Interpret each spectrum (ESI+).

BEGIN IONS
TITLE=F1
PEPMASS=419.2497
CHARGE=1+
288.1553 4 C12H22N3O5+
219.1336 25 C9H19N2O4+
201.1233 13 C9H17N2O3+
173.1282 64 C8H17N2O2+
132.1017 14 C6H14NO2+
128.1067 14 C7H14NO+
105.0654 4
87.0552 9 C3H7N2O+
86.0963 100 C5H12N+
69.0698 8 C5H9+
60.0446 40 C2H6NO+
END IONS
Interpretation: C18H35N4O7+; most likely C18H34N4O7 as [M+H]+. No structure assigned. Likely class: Polypeptides. CE 27.5.

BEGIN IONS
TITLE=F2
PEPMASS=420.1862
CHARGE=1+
420.1859 22 C18H30NO10+ precursor
127.0389 7 C6H7O3+
114.0913 100
109.0283 3
103.0388 5 C4H7O3+
99.0439 6 C5H7O2+
97.0284 3
96.0806 33
85.0283 7 C4H5O2+
81.0334 4 C5H5O+
69.0335 4 C4H5O+
END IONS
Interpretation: Level 4: C18H30NO10+. CE 27.5.

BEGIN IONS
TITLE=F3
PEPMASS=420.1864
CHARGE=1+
420.1857 18 C18H30NO10+ precursor
147.0438 13 C9H7O2+
129.1020 7
127.0388 17 C6H7O3+
119.0489 5 C8H7O+
114.0912 100
103.0388 5 C4H7O3+
99.0438 6 C5H7O2+
96.0806 32
86.0962 9
85.0283 8 C4H5O2+
84.0807 6
81.0334 5 C5H5O+
69.0335 5 C4H5O+
END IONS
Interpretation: Formula only (level 4): ion C18H30NO10+; adduct uncertain. CE 27.5.

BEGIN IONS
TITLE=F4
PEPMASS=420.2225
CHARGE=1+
159.0286 21 C6H7O5+
145.0494 22 C6H9O4+
127.0386 58 C6H7O3+
109.0282 50 C6H5O2+
105.0180 27 C3H5O4+
97.0281 47 C5H5O2+
95.0853 31 C7H11+
93.0696 21 C7H9+
87.0074 44 C3H3O3+
85.0282 100 C4H5O2+
81.0697 57 C6H9+
81.0333 52 C5H5O+
69.0699 29 C5H9+
69.0334 43 C4H5O+
END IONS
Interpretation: C19H34NO9+; most likely C19H30O9 as [M+NH4]+. No structure assigned. CE 27.5.
Chance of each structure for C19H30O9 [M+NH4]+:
  19% CC(C)=CCCC(C)=CCOC1OC(COC(=O)CC(=O)O)C(O)C(O)C1O
  16% C=CC(C)(CCC=C(C)C)OC1OC(COC(=O)CC(=O)O)C(O)C(O)C1O
  65% none of these

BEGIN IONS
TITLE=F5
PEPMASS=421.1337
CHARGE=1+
289.0917 2
147.0440 3
129.1021 7
127.0388 100 C6H7O3+
119.0489 2
97.0283 2 C5H5O2+
85.0283 5 C4H5O2+
84.0807 6
69.0335 4 C4H5O+
END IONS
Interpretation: C17H24O12, [M+H]+, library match (level 2). SMILES Cc1occc(=O)c1OC1OC(COC2OCC(O)(CO)C2O)C(O)C(O)C1O No standard was run, so an isomer is possible. (Organooxygen compounds). CE 27.5.

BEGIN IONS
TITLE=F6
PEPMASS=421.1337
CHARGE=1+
211.0599 4 C10H11O5+
169.0492 9 C8H9O4+
139.0389 4
127.0388 18 C6H7O3+
115.0385 3
109.0283 100 C6H5O2+
99.0438 3
97.0283 24 C5H5O2+
85.0283 7 C4H5O2+
81.0334 41 C5H5O+
73.0283 3
69.0335 12 C4H5O+
67.0543 3
53.0389 6 C4H5+
END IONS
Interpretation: Composition C17H25O12+; not identified further. CE 27.5.

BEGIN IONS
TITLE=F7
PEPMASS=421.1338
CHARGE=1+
211.0593 5 C10H11O5+
169.0492 11 C8H9O4+
139.0388 3
127.0387 19 C6H7O3+
115.0386 3
109.0283 100 C6H5O2+
99.0437 4 C5H7O2+
97.0282 25 C5H5O2+
95.0489 3
85.0283 7 C4H5O2+
81.0697 3
81.0334 41 C5H5O+
69.0334 13 C4H5O+
53.0389 7 C4H5+
END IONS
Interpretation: Composition C17H25O12+; not identified further. CE 27.5.

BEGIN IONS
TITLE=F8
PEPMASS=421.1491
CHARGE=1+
349.1060 4 C21H17O5+ (H8O4 lost)
337.1060 3 C20H17O5+ (CH8O4 lost)
325.1064 5 C19H17O5+ (C2H8O4 lost)
301.1064 8 C17H17O5+
219.0644 2 C12H11O4+
195.0648 5 C10H11O4+
177.0543 5 C10H9O3+
165.0543 5 C9H9O3+
147.0437 2 C9H7O2+
107.0489 100 C7H7O+
END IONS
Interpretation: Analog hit: Nothofagin | O=C(CCc1ccc(O)cc1)c1c(O)cc(O)c(C2OC(CO)C(O)C(O)C2O)c1O | [M+H]+ | delta -15.9949 | -O. So [M+H]+ of C21H24O9. Likely change: one oxygen fewer (a deoxy form). The formula is firmer than the structure. CE 27.5.

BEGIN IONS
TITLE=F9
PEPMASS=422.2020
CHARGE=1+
225.1116 26 C12H17O4+
207.1012 100 C12H15O3+
189.0907 35 C12H13O2+
161.0959 24 C11H13O+
147.0803 100 C10H11O+
143.0854 44 C11H11+
129.0697 56 C10H9+
119.0854 73 C9H11+
117.0697 17 C9H9+
105.0697 38 C8H9+
91.0540 37 C7H7+
85.0282 31 C4H5O2+
83.0490 32 C5H7O+
67.0543 17 C5H7+
END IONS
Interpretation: Composition C18H32NO10+; not identified further. CE 27.5.

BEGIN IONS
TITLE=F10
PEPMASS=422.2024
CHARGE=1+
387.1644 20 C18H27O9+ (H2O + NH3 lost)
225.1117 20 C12H17O4+
207.1013 41 C12H15O3+
165.0909 61 C10H13O2+
164.0703 14 C9H10NO2+
161.0959 100 C11H13O+
147.0803 20 C10H11O+
143.0855 17 C11H11+
137.0959 54 C9H13O+
133.1009 11 C10H13+
109.1011 38 C8H13+
107.0490 26 C7H7O+
81.0334 16 C5H5O+
79.0541 15 C6H7+
END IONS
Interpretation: C18H32NO10+; most likely C18H28O10 as [M+NH4]+. No structure assigned. CE 27.5.
Chance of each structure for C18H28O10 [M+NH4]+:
  6% CC(=CC=CCC(C)C(O)CC(=O)O)C(=O)OC1OC(CO)C(O)C(O)C1O
  4% CC(=CC=CCC(C)C(CC(=O)O)OC1OC(CO)C(O)C(O)C1O)C(=O)O
  90% none of these

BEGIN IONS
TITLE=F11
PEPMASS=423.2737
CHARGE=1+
135.1166 26 C10H15+
121.1008 34 C9H13+
119.0853 39 C9H11+
109.1010 42 C8H13+
107.0853 44 C8H11+
105.0697 44 C8H9+
95.0853 84 C7H11+
93.0697 77 C7H9+
91.0541 46 C7H7+
81.0698 100 C6H9+
79.0541 80 C6H7+
69.0335 62 C4H5O+
67.0543 97 C5H7+
55.0545 30 C4H7+
END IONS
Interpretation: Composition C24H39O6+; not identified further. CE 27.5.

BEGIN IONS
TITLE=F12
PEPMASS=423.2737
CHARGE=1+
121.1009 40 C9H13+
107.0853 44 C8H11+
105.0697 38 C8H9+
99.0436 38 C5H7O2+
97.0282 100 C5H5O2+
95.0853 62 C7H11+
93.0696 93 C7H9+
91.0540 58 C7H7+
81.0697 92 C6H9+
79.0540 86 C6H7+
69.0697 27 C5H9+
69.0334 25 C4H5O+
67.0542 95 C5H7+
55.0545 30 C4H7+
END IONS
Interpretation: Composition C24H39O6+; not identified further. CE 27.5.

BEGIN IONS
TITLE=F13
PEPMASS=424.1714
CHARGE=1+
424.1711 5 C19H26N3O8+ precursor
406.1588 7 C19H24N3O7+ (H2O lost)
295.1281 7 C14H19N2O5+
232.0959 5 C13H14NO3+
186.0911 28 C12H12NO+
185.1070 5 C12H13N2+
166.0860 24 C9H12NO2+
131.0489 5 C9H7O+
130.0496 19 C5H8NO3+
120.0806 100 C8H10N+
107.0492 5 C7H7O+
103.0540 8 C8H7+
102.0548 5 C4H8NO2+
84.0443 69 C4H6NO+
END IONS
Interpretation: C19H26N3O8+; most likely C19H25N3O8 as [M+H]+. No structure assigned. CE 27.5.
Chance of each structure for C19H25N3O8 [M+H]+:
  8% NC(CCC(=O)O)C(=O)NC(CCC(=O)NC(Cc1ccccc1)C(=O)O)C(=O)O
  3% NC(CCC(=O)NC(Cc1ccccc1)C(=O)O)C(=O)NC(CCC(=O)O)C(=O)O (in silico)
  89% none of these

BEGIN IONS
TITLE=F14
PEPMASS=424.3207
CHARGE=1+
339.2312 44 C23H31O2+ (C5H11N lost)
284.1718 4
283.1685 100 C19H23O2+
175.1114 16 C12H15O+
147.1166 32 C11H15+
133.1010 21 C10H13+
121.1009 35 C9H13+
121.0649 5 C8H9O+
119.0853 18 C9H11+
107.0854 4
105.0698 12 C8H9+
91.0539 4
86.0963 22 C5H12N+
57.0701 11 C4H9+
END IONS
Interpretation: Composition C28H42NO2+; not identified further. CE 27.5.

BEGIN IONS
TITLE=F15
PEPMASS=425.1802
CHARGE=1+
135.1166 99 C10H15+
133.1008 29 C10H13+
127.0387 47 C6H7O3+
109.0285 64 C6H5O2+
107.0854 34 C8H11+
97.0283 42 C5H5O2+
93.0698 100 C7H9+
91.0538 41 C7H7+
85.0283 39 C4H5O2+
83.0489 35 C5H7O+
81.0697 41 C6H9+
81.0332 42 C5H5O+
79.0542 87 C6H7+
69.0335 94 C4H5O+
END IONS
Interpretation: Composition C21H29O9+; not identified further. CE 27.5.

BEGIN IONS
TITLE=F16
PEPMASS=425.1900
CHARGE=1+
425.1907 74 C20H29N2O8+ precursor
365.1700 22 C18H25N2O6+ (C2H4O2 lost)
363.1902 11 C19H27N2O5+ (CH2O3 lost)
281.1486 10 C14H21N2O4+
189.1019 9 C11H13N2O+
186.0914 7 C12H12NO+
160.0756 9 C10H10NO+
147.0915 100 C9H11N2+
127.0387 21 C6H7O3+
120.0806 20 C8H10N+
103.0388 23 C4H7O3+
99.0439 22 C5H7O2+
85.0283 18 C4H5O2+
69.0335 8 C4H5O+
END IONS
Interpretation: C20H29N2O8+; most likely C20H28N2O8 as [M+H]+. No structure assigned. Likely class: Benzimidazoles. CE 27.5.

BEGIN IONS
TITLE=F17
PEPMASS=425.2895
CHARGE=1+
263.2365 30 C18H31O+
121.1011 20 C9H13+
109.1009 23 C8H13+
107.0854 17 C8H11+
105.0698 19 C8H9+
97.0282 60 C5H5O2+
95.0853 67 C7H11+
93.0697 34 C7H9+
91.0541 17 C7H7+
81.0697 91 C6H9+
79.0541 29 C6H7+
69.0700 24 C5H9+
67.0543 100 C5H7+
55.0545 26 C4H7+
END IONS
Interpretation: Composition C24H41O6+; not identified further. CE 27.5.

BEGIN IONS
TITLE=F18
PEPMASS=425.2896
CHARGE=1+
263.2366 33 C18H31O+
109.1012 29 C8H13+
107.0854 21 C8H11+
99.0439 18 C5H7O2+
97.0282 57 C5H5O2+
95.0854 64 C7H11+
93.0698 30 C7H9+
91.0541 23 C7H7+
83.0855 19 C6H11+
81.0697 100 C6H9+
79.0541 28 C6H7+
69.0699 22 C5H9+
67.0543 95 C5H7+
55.0544 23 C4H7+
END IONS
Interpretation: Composition C24H41O6+; not identified further. CE 27.5.

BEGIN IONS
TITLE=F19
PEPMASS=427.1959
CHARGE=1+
265.1429 100 C15H21O4+
247.1320 33 C15H19O3+
187.1110 23 C13H15O+
175.0749 38 C11H11O2+
161.0959 24 C11H13O+
147.0801 27 C10H11O+
135.0801 40 C9H11O+
131.0855 23 C10H11+
121.0645 28 C8H9O+
119.0853 50 C9H11+
105.0697 35 C8H9+
91.0540 23 C7H7+
85.0283 32 C4H5O2+
69.0335 31 C4H5O+
END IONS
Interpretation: Composition C21H31O9+; not identified further. CE 27.5.

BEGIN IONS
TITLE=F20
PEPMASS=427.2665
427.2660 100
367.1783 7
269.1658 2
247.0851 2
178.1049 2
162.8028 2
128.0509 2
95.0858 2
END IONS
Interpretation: No annotation. CE 27.5.

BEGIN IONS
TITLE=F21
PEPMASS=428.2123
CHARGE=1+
273.1325 13
163.0598 17 C6H11O5+
163.0388 15 C9H7O3+
145.0495 27 C6H9O4+
127.0388 93 C6H7O3+
109.0284 17 C6H5O2+
103.0388 100 C4H7O3+
99.0439 49 C5H7O2+
97.0283 24 C5H5O2+
87.0803 14 C5H11O+
85.0283 78 C4H5O2+
81.0334 21 C5H5O+
69.0698 16 C5H9+
69.0335 19 C4H5O+
END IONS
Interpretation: C17H34NO11+; most likely C17H30O11 as [M+NH4]+. No structure assigned. CE 27.5.

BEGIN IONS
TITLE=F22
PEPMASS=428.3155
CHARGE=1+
428.3155 17 C27H42NO3+ precursor
291.2313 3
165.1274 5
138.0912 11 C8H12NO+
121.0645 100 C8H9O+
109.0645 4
103.0541 6 C8H7+
95.0852 4 C7H11+
95.0489 3 C6H7O+
93.0697 10 C7H9+
91.0542 5 C7H7+
81.0698 4 C6H9+
71.0853 3
67.0544 3 C5H7+
END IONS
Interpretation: Level 3: related to FA 20:1 amide of 4-aminobenzoic acid, with -H2 (-2.0157 Da). That gives C27H41NO3 ([M+H]+). Reads as two fewer hydrogens (one more ring or double bond). CE 27.5.

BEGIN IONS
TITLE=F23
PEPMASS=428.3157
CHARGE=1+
184.0728 3
166.0860 19 C9H12NO2+
120.0806 100 C8H10N+
103.0538 5 C8H7+
95.0853 5 C7H11+
81.0695 4 C6H9+
67.0542 5 C5H7+
END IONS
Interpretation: FA 18:2 amide of phenylalanine, C27H41NO3, [M+H]+ (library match). CE 27.5.

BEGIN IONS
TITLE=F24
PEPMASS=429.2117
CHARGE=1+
225.1480 20 C13H21O3+
207.1376 29 C13H19O2+
151.0387 11 C8H7O3+
149.0959 10 C10H13O+
127.0387 9 C6H7O3+
123.1165 68 C9H15+
119.0853 11 C9H11+
109.0282 12 C6H5O2+
105.0699 10 C8H9+
95.0852 12 C7H11+
85.0283 100 C4H5O2+
81.0697 17 C6H9+
81.0333 17 C5H5O+
69.0334 15 C4H5O+
END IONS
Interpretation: C21H33O9+; most likely C21H32O9 as [M+H]+. No structure assigned. CE 27.5.

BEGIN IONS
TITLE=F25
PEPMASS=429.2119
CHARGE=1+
207.1376 34 C13H19O2+
189.1269 11 C13H17O+
149.0959 35 C10H13O+
127.0387 14 C6H7O3+
123.0802 28 C8H11O+
121.1009 11 C9H13+
119.0853 16 C9H11+
107.0854 11 C8H11+
95.0853 100 C7H11+
93.0698 11 C7H9+
85.0646 13 C5H9O+
85.0283 23 C4H5O2+
69.0335 15 C4H5O+
67.0543 26 C5H7+
END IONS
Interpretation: Composition C21H33O9+; not identified further. CE 27.5.

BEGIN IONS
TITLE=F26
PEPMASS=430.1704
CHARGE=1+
159.0286 23 C6H7O5+
145.0493 21 C6H9O4+
127.0387 50 C6H7O3+
109.0282 34 C6H5O2+
105.0181 22 C3H5O4+
99.0439 17 C5H7O2+
97.0282 32 C5H5O2+
87.0075 41 C3H3O3+
85.0283 100 C4H5O2+
81.0334 41 C5H5O+
73.0283 11 C3H5O2+
69.0335 40 C4H5O+
55.0180 13 C3H3O+
53.0389 11 C4H5+
END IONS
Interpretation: C19H28NO10+; most likely C19H24O10 as [M+NH4]+. No structure assigned. CE 27.5.
Chance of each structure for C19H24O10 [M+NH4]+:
  26% C=CCc1ccc(OC2OC(COC(=O)CC(=O)O)C(O)C(O)C2O)c(OC)c1
  74% none of these

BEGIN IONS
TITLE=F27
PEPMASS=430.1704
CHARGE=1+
106.0650 100 C7H8N+
END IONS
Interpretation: Composition C19H28NO10+; not identified further. CE 27.5.

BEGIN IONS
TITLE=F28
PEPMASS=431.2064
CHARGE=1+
297.1323 3
133.0647 100 C9H9O+
123.0800 8 C8H11O+
105.0698 12 C8H9+
79.0541 4 C6H7+
END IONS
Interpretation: C24H31O7+; most likely C24H30O7 as [M+H]+. No structure assigned. Likely class: Benzene and substituted derivatives. CE 27.5.

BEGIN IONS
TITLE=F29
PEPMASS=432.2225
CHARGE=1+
166.0860 23 C9H12NO2+
131.0491 3
120.0806 100
107.0491 2
103.0541 5 C8H7+
END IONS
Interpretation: Level 4: C20H34NO9+. CE 27.5.

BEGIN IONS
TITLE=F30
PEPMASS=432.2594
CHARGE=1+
175.1479 100 C13H19+
147.1169 9 C11H15+
133.1010 46 C10H13+
127.0388 29 C6H7O3+
119.0854 54 C9H11+
109.0284 5 C6H5O2+
107.0855 5 C8H11+
105.0698 12 C8H9+
97.0283 5 C5H5O2+
95.0855 7 C7H11+
85.0282 11 C4H5O2+
81.0333 11 C5H5O+
69.0698 12 C5H9+
69.0335 8 C4H5O+
END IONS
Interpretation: C21H38NO8+; most likely C21H34O8 as [M+NH4]+. No structure assigned. CE 27.5.

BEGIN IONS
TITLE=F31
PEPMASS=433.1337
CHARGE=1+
145.0494 2
127.0388 100 C6H7O3+
109.0283 3
103.0388 5 C4H7O3+
99.0439 5 C5H7O2+
97.0283 4 C5H5O2+
85.0283 6 C4H5O2+
81.0334 3
69.0334 2
END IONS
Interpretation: C18H25O12+; most likely C18H24O12 as [M+H]+. No structure assigned. Likely class: Saccharolipids. CE 27.5.
Chance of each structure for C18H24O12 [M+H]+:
  30% Licoagroside B, Cc1occc(=O)c1OC1OC(COC(=O)CC(C)(O)CC(=O)O)C(O)C(O)C1O
  70% none of these

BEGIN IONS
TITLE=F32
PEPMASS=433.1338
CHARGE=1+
181.0492 4
127.0387 100 C6H7O3+
109.0283 4
103.0387 5 C4H7O3+
99.0438 6 C5H7O2+
97.0282 5 C5H5O2+
85.0283 7 C4H5O2+
81.0334 4 C5H5O+
70.0650 6
69.0335 3
END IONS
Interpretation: C18H25O12+; most likely C18H24O12 as [M+H]+. No structure assigned. Likely class: Saccharolipids. CE 27.5.
Chance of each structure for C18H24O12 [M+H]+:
  30% Licoagroside B, Cc1occc(=O)c1OC1OC(COC(=O)CC(C)(O)CC(=O)O)C(O)C(O)C1O
  70% none of these

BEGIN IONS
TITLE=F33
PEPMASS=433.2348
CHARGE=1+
335.2574 22 C21H35O3+ (H3PO4 lost)
261.2205 27 C18H29O+
155.0099 18 C3H8O5P+
121.1011 16 C9H13+
119.0855 32 C9H11+
107.0854 35 C8H11+
105.0696 15 C8H9+
98.9839 100 H4O4P+
95.0854 32 C7H11+
93.0697 39 C7H9+
91.0540 16 C7H7+
81.0697 38 C6H9+
79.0541 35 C6H7+
67.0543 45 C5H7+
END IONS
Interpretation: C21H38O7P+; most likely C21H37O7P as [M+H]+. No structure assigned. Likely class: Glycerophospholipids. CE 27.5.

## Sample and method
Source given for the study: Glycine max
Acquired on: Q Exactive
Data set: Reference metabolome of Glycine max, several tissues, redundant spectra removed
